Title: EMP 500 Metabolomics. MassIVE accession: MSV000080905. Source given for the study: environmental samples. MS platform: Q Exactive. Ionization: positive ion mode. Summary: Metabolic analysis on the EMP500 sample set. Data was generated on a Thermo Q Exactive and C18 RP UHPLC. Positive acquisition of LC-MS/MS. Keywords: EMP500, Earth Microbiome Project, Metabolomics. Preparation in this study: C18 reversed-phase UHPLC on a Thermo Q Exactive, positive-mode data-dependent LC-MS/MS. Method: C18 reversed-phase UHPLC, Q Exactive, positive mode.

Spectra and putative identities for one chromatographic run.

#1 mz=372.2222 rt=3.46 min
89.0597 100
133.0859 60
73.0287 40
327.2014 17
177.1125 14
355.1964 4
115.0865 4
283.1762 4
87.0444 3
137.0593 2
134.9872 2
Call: Ion C15H34NO9+, likely [M+NH4]+ of C15H30O9; structure open. Likely class: Carboxylic acids and derivatives.
Annotated peaks: 73.0287: C3H5O2+; 89.0597: C4H9O2+; 133.0859: C6H13O3+; 177.1125: C8H17O4+; 327.2014: C14H31O8+; 355.1964: C15H31O9+
Candidates for C15H30O9 [M+NH4]+, with the chance of each: O=COCCOCCOCCOCCOCCOCCOCCO (in silico) (22%); O=C(O)CCOCCOCCOCCOCCOCCOCCO (5%); something else (73%)

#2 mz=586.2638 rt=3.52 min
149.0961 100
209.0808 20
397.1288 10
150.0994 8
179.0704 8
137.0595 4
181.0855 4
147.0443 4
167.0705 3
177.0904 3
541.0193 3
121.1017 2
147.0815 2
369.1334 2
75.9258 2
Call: No annotation.

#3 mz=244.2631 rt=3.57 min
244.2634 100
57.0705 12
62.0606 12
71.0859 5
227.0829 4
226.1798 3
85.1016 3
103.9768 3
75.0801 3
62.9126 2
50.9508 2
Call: Ion C15H34NO+, likely [M+H]+ of C15H33NO; structure open.
Annotated peaks: 57.0705: C4H9+; 62.0606: C2H8NO+; 71.0859: C5H11+; 75.0801: C4H11O+; 85.1016: C6H13+; 244.2634: C15H34NO+ (precursor)
Candidates for C15H33NO [M+H]+, with the chance of each: 2-(tridecan-2-ylamino)ethanol, CCCCCCCCCCCC(C)NCCO (15%); something else (85%)

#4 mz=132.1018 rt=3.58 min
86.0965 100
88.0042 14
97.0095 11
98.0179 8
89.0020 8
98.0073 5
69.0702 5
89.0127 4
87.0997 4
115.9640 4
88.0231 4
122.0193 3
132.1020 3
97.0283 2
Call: Ion C6H14NO2+, likely [M+H]+ of C6H13NO2; structure open. Likely class: Carboxylic acids and derivatives.
Annotated peaks: 69.0702: C5H9+; 86.0965: C5H12N+; 132.1020: C6H14NO2+ (precursor)
Candidates for C6H13NO2 [M+H]+, with the chance of each: Leucine, CC(C)CC(N)C(=O)O (13%); Isoleucine, CCC(C)C(N)C(=O)O (6%); Norleucine, CCCCC(N)C(=O)O (4%); something else (77%)

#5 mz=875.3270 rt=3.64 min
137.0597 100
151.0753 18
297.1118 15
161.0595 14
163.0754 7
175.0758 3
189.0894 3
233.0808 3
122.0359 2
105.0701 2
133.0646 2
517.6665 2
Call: Unknown.

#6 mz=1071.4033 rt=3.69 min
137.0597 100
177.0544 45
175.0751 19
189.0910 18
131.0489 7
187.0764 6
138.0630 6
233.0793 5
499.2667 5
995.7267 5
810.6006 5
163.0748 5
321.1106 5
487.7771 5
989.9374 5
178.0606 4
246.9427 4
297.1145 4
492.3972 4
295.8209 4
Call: No annotation.

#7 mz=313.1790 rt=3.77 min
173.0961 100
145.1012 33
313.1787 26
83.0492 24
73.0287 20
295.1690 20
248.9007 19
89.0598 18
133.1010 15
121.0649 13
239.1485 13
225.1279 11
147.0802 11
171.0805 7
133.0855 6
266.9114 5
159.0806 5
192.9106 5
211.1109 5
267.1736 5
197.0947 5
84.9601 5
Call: Composition C20H25O3+; not identified further.
Annotated peaks: 73.0287: C3H5O2+; 83.0492: C5H7O+; 121.0649: C8H9O+; 133.1010: C10H13+; 145.1012: C11H13+; 147.0802: C10H11O+; 159.0806: C11H11O+; 171.0805: C12H11O+; 173.0961: C12H13O+; 211.1109: C15H15O+; 225.1279: C16H17O+; 267.1736: C19H23O+; 295.1690: C20H23O2+; 313.1787: C20H25O3+ (precursor)

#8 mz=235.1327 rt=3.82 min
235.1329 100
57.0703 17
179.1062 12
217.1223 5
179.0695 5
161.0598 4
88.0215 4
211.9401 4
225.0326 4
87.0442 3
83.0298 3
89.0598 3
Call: Composition C14H19O3+; not identified further.
Annotated peaks: 57.0703: C4H9+; 87.0442: C4H7O2+; 161.0598: C10H9O2+; 179.0695: C10H11O3+; 179.1062: C11H15O2+; 217.1223: C14H17O2+; 235.1329: C14H19O3+ (precursor)

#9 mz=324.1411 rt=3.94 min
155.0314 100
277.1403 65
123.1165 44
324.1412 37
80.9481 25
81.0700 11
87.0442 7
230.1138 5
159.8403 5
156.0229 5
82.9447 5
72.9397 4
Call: Ion C14H23NNaO6+, likely [M+Na]+ of C14H23NO6; structure open. Likely class: Fatty Acyls.
Annotated peaks: 81.0700: C6H9+; 87.0442: C4H7O2+; 123.1165: C9H15+; 155.0314: C5H8NaO4+; 230.1138: C12H17NNaO2+; 324.1412: C14H23NNaO6+ (precursor)

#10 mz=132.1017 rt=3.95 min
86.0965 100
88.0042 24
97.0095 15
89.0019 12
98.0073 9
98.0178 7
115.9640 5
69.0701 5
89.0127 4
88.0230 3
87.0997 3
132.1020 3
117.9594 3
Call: Ion C6H14NO2+, likely [M+H]+ of C6H13NO2; structure open. Likely class: Carboxylic acids and derivatives.
Annotated peaks: 69.0701: C5H9+; 86.0965: C5H12N+; 132.1020: C6H14NO2+ (precursor)
Candidates for C6H13NO2 [M+H]+, with the chance of each: Leucine, CC(C)CC(N)C(=O)O (13%); Isoleucine, CCC(C)C(N)C(=O)O (6%); Norleucine, CCCCC(N)C(=O)O (4%); something else (77%)

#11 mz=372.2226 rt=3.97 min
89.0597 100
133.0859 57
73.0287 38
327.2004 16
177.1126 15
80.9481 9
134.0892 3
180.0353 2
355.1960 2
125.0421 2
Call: Ion C15H34NO9+, likely [M+NH4]+ of C15H30O9; structure open. Likely class: Carboxylic acids and derivatives.
Annotated peaks: 73.0287: C3H5O2+; 89.0597: C4H9O2+; 133.0859: C6H13O3+; 177.1126: C8H17O4+; 327.2004: C14H31O8+
Candidates for C15H30O9 [M+NH4]+, with the chance of each: O=COCCOCCOCCOCCOCCOCCOCCO (in silico) (22%); O=C(O)CCOCCOCCOCCOCCOCCOCCO (5%); something else (73%)

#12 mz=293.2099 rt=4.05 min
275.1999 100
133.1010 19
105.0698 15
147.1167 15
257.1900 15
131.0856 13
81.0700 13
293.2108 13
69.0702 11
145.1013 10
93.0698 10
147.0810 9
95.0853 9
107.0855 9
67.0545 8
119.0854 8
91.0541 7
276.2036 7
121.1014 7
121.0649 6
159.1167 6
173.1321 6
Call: Ion C18H29O3+, likely [M+H]+ of C18H28O3; structure open.
Annotated peaks: 67.0545: C5H7+; 69.0702: C5H9+; 81.0700: C6H9+; 91.0541: C7H7+; 93.0698: C7H9+; 95.0853: C7H11+; 105.0698: C8H9+; 107.0855: C8H11+; 119.0854: C9H11+; 121.0649: C8H9O+; 121.1014: C9H13+; 131.0856: C10H11+; 133.1010: C10H13+; 145.1013: C11H13+; 147.0810: C10H11O+; 147.1167: C11H15+; 159.1167: C12H15+; 173.1321: C13H17+; 257.1900: C18H25O+; 275.1999: C18H27O2+; 293.2108: C18H29O3+ (precursor)
Candidates for C18H28O3 [M+H]+, with the chance of each: 10-OPDA, CCC=CCC1C=CC(=O)C1CCCCCCCC(=O)O (8%); 8-[3-oxo-2-[(E)-pent-2-enyl]cyclopenten-1-yl]octanoic acid, CCC=CCC1=C(CCCCCCCC(=O)O)CCC1=O (8%); something else (84%)

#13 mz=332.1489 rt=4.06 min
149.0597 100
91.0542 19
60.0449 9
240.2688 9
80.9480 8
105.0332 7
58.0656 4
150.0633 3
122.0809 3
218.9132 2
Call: Ion C18H22NO5+, likely [M+NH4]+ of C18H18O5; structure open.
Annotated peaks: 91.0542: C7H7+; 105.0332: C7H5O+; 149.0597: C9H9O2+
Candidates for C18H18O5 [M+NH4]+, with the chance of each: Diethylene glycol dibenzoate, O=C(OCCOCCOC(=O)c1ccccc1)c1ccccc1 (32%); 2-phenyl-2-[(2-phenyl-1,3-dioxolan-2-yl)oxy]-1,3-dioxolane, c1ccc(C2(OC3(c4ccccc4)OCCO3)OCCO2)cc1 (4%); something else (64%)

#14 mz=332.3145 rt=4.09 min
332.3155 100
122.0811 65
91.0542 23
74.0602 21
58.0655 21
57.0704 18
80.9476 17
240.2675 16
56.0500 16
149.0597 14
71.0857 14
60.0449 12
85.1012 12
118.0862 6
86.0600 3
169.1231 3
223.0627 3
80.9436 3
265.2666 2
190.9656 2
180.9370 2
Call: Composition C19H42NO3+; not identified further. Likely class: Organonitrogen compounds.
Annotated peaks: 56.0500: C3H6N+; 57.0704: C4H9+; 58.0655: C3H8N+; 60.0449: C2H6NO+; 71.0857: C5H11+; 74.0602: C3H8NO+; 85.1012: C6H13+; 86.0600: C4H8NO+; 91.0542: C7H7+; 118.0862: C5H12NO2+; 122.0811: C4H12NO3+; 169.1231: C10H17O2+; 240.2675: C16H34N+; 332.3155: C19H42NO3+ (precursor)
Candidates for C19H42NO3 [M]+, with the chance of each: CCCCCCCCCCCCCCC[N+](O)(CCO)CCO (in silico) (15%); something else (85%)

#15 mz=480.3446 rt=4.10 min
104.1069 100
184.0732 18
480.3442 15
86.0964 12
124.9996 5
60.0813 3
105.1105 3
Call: Composition C24H51NO6P+; not identified further. Likely class: Glycerophospholipids.
Annotated peaks: 86.0964: C5H12N+; 104.1069: C5H14NO+; 124.9996: C2H6O4P+; 184.0732: C5H15NO4P+; 480.3442: C24H51NO6P+ (precursor)

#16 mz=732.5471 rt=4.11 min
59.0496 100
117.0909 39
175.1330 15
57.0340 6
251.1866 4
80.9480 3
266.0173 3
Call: PPG (12), CC(O)COC(C)COC(C)COC(C)COC(C)COC(C)COC(C)COC(C)COC(C)COC(C)COC(C)COC(C)CO; C36H74O13, [M+NH4]+. No standard was run.
Annotated peaks: 57.0340: C3H5O+; 59.0496: C3H7O+; 117.0909: C6H13O2+; 175.1330: C9H19O3+
Candidates for C36H74O13 [M+NH4]+, with the chance of each: PPG (12), CC(O)COC(C)COC(C)COC(C)COC(C)COC(C)COC(C)COC(C)COC(C)COC(C)COC(C)COC(C)CO (94%); something else (6%)

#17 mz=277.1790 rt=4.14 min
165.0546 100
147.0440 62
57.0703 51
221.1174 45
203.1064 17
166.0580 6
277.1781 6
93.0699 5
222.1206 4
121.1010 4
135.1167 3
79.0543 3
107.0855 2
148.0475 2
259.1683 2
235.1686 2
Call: Composition C17H25O3+; not identified further.
Annotated peaks: 57.0703: C4H9+; 93.0699: C7H9+; 121.1010: C9H13+; 147.0440: C9H7O2+; 165.0546: C9H9O3+; 203.1064: C13H15O2+; 221.1174: C13H17O3+; 277.1781: C17H25O3+ (precursor)

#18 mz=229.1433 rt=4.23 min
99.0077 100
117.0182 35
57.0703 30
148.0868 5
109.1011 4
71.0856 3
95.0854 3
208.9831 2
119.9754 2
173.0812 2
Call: Ion C12H21O4+, likely [M+H]+ of C12H20O4; structure open. Likely class: Fatty Acyls.
Annotated peaks: 57.0703: C4H9+; 99.0077: C4H3O3+; 117.0182: C4H5O4+
Candidates for C12H20O4 [M+H]+, with the chance of each: bis(2-methylpropyl) (E)-but-2-enedioate, CC(C)COC(=O)C=CC(=O)OCC(C)C (30%); Dibutyl maleate, CCCCOC(=O)C=CC(=O)OCCCC (29%); bis(2-methylpropyl) 2-methylidenepropanedioate, C=C(C(=O)OCC(C)C)C(=O)OCC(C)C (5%); something else (36%)

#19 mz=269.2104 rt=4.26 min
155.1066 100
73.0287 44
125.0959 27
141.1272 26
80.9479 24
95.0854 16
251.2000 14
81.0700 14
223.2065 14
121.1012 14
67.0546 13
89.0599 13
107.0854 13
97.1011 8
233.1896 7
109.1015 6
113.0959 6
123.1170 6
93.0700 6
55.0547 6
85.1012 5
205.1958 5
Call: Composition C16H29O3+; not identified further.
Annotated peaks: 55.0547: C4H7+; 67.0546: C5H7+; 73.0287: C3H5O2+; 81.0700: C6H9+; 85.1012: C6H13+; 93.0700: C7H9+; 95.0854: C7H11+; 97.1011: C7H13+; 107.0854: C8H11+; 109.1015: C8H13+; 113.0959: C7H13O+; 121.1012: C9H13+; 123.1170: C9H15+; 125.0959: C8H13O+; 141.1272: C9H17O+; 155.1066: C9H15O2+; 205.1958: C15H25+; 223.2065: C15H27O+; 233.1896: C16H25O+; 251.2000: C16H27O2+

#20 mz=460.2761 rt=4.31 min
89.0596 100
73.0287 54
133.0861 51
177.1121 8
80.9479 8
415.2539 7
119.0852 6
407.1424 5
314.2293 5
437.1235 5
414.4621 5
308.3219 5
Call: Ion C19H42NO11+, likely [M+NH4]+ of C19H38O11; structure open.
Annotated peaks: 73.0287: C3H5O2+; 89.0596: C4H9O2+; 119.0852: C9H11+; 133.0861: C6H13O3+; 177.1121: C8H17O4+; 415.2539: C18H39O10+
Candidates for C19H38O11 [M+NH4]+, with the chance of each: O=COCCOCCOCCOCCOCCOCCOCCOCCOCCO (in silico) (21%); something else (79%)

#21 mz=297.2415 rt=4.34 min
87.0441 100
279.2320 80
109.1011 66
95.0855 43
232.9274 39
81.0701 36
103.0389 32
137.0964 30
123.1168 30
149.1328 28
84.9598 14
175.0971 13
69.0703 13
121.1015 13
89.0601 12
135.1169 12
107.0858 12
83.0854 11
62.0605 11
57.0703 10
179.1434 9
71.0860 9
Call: Tentative composition C18H33O3+.
Annotated peaks: 57.0703: C4H9+; 69.0703: C5H9+; 71.0860: C5H11+; 81.0701: C6H9+; 83.0854: C6H11+; 87.0441: C4H7O2+; 95.0855: C7H11+; 103.0389: C4H7O3+; 107.0858: C8H11+; 109.1011: C8H13+; 121.1015: C9H13+; 123.1168: C9H15+; 135.1169: C10H15+; 137.0964: C9H13O+; 149.1328: C11H17+; 179.1434: C12H19O+; 279.2320: C18H31O2+

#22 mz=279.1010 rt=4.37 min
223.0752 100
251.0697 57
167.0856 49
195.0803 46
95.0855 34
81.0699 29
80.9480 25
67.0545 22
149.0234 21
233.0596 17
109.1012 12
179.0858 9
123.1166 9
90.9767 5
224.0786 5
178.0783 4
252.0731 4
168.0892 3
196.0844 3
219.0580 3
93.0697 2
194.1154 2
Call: Tentative composition C18H15O3+.
Annotated peaks: 67.0545: C5H7+; 81.0699: C6H9+; 149.0234: C8H5O3+; 167.0856: C13H11+; 179.0858: C14H11+; 195.0803: C14H11O+; 223.0752: C15H11O2+; 233.0596: C16H9O2+; 251.0697: C16H11O3+

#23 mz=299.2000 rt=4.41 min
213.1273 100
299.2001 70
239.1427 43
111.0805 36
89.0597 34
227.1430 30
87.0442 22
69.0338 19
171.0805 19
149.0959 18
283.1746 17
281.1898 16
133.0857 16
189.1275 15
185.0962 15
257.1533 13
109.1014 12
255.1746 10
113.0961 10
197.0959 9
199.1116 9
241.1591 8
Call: Composition C20H27O2+; not identified further.
Annotated peaks: 69.0338: C4H5O+; 87.0442: C4H7O2+; 109.1014: C8H13+; 111.0805: C7H11O+; 113.0961: C7H13O+; 149.0959: C10H13O+; 171.0805: C12H11O+; 185.0962: C13H13O+; 189.1275: C13H17O+; 197.0959: C14H13O+; 199.1116: C14H15O+; 213.1273: C15H17O+; 227.1430: C16H19O+; 239.1427: C17H19O+; 241.1591: C17H21O+; 255.1746: C18H23O+; 257.1533: C17H21O2+; 281.1898: C20H25O+; 299.2001: C20H27O2+ (precursor)

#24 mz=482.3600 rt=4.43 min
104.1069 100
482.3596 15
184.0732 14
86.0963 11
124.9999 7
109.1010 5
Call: [M+H]+ of LPC O-16:0, C24H52NO6P; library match, given at the level the spectrum supports.
Annotated peaks: 86.0963: C5H12N+; 104.1069: C5H14NO+; 124.9999: C2H6O4P+; 184.0732: C5H15NO4P+; 482.3596: C24H53NO6P+ (precursor)

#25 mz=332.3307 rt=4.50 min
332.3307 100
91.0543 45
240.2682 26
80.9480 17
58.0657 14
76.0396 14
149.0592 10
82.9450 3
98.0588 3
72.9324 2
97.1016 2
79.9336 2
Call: Benzyl-dimethyl-tetradecylammonium, CCCCCCCCCCCCCC[N+](C)(C)Cc1ccccc1 or a close isomer (C23H42N, [M]+). Likely class: Benzene and substituted derivatives.
Annotated peaks: 58.0657: C3H8N+; 91.0543: C7H7+; 97.1016: C7H13+; 240.2682: C16H34N+; 332.3307: C23H42N+ (precursor)
Candidates for C23H42N [M]+, with the chance of each: Benzyl-dimethyl-tetradecylammonium, CCCCCCCCCCCCCC[N+](C)(C)Cc1ccccc1 (96%); something else (4%)
